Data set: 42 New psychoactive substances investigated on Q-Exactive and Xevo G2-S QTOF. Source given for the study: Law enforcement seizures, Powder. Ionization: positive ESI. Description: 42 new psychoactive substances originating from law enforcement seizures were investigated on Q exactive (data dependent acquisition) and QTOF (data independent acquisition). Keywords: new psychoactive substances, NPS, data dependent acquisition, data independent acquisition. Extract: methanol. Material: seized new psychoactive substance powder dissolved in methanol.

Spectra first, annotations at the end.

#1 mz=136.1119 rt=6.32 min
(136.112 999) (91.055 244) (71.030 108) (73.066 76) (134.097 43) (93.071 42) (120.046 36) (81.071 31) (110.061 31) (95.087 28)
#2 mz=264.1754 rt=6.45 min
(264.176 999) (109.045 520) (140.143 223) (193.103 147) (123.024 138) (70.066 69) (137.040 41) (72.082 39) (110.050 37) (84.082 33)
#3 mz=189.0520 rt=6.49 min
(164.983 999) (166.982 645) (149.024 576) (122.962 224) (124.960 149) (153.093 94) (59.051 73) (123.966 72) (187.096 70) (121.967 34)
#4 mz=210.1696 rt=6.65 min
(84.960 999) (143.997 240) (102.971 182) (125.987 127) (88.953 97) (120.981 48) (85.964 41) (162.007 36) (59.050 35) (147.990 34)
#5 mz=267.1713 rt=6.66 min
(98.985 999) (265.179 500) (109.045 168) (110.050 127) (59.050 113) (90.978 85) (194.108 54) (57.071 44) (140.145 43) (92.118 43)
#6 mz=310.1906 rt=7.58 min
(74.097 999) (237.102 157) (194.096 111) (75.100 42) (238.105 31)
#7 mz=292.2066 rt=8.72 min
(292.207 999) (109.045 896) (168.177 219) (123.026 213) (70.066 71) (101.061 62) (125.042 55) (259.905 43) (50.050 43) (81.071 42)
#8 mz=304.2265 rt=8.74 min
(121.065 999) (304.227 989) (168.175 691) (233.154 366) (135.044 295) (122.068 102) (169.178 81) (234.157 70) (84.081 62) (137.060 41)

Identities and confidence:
1 (136.1119): Composition C9H14N+; not identified further.
Assigned peaks: 81.071 = C6H9+ (C3H5N lost); 91.055 = C7H7+ (C2H7N lost); 93.071 = C7H9+ (C2H5N lost); 95.087 = C7H11+ (C2H3N lost); 136.112 = precursor
2 (264.1754): Ion C16H23FNO+, likely [M+H]+ of C16H22FNO; structure open. Class: Organooxygen compounds.
Possible structures for C16H22FNO [M+H]+ (probability): 1-(4-fluorophenyl)-2-pyrrolidin-1-ylhexan-1-one, CCCCC(C(=O)c1ccc(F)cc1)N1CCCC1: 45%; other: 55%
Assigned peaks: 70.066 = C4H8N+; 72.082 = C4H10N+; 84.082 = C5H10N+; 109.045 = C7H6F+; 140.143 = C9H18N+; 193.103 = C12H14FO+ (C4H9N lost); 264.176 = precursor
3 (189.0520): Unknown.
4 (210.1696): No confident match or formula.
5 (267.1713): Ion C12H28O4P+, likely [M+H]+ of C12H27O4P; structure open.
Possible structures for C12H27O4P [M+H]+ (probability): Tributyl phosphate, CCCCOP(=O)(OCCCC)OCCCC: 13%; Triisobutyl phosphate, CC(C)COP(=O)(OCC(C)C)OCC(C)C: 4%; other: 83%
Assigned peaks: 57.071 = C4H9+; 59.050 = C3H7O+; 98.985 = H4O4P+
6 (310.1906): Tentative composition C19H24N3O+.
Assigned peaks: 74.097 = C4H12N+; 194.096 = C14H12N+; 237.102 = C15H13N2O+ (C4H11N lost)
7 (292.2066): Composition C18H27FNO+; not identified further.
Assigned peaks: 70.066 = C4H8N+; 81.071 = C6H9+; 109.045 = C7H6F+; 123.026 = C7H4FO+; 125.042 = C7H6FO+; 292.207 = precursor
8 (304.2265): Composition C19H30NO2+; not identified further.
Assigned peaks: 84.081 = C5H10N+; 121.065 = C8H9O+; 135.044 = C8H7O2+; 137.060 = C8H9O2+; 168.175 = C11H22N+; 233.154 = C15H21O2+ (C4H9N lost); 304.227 = precursor
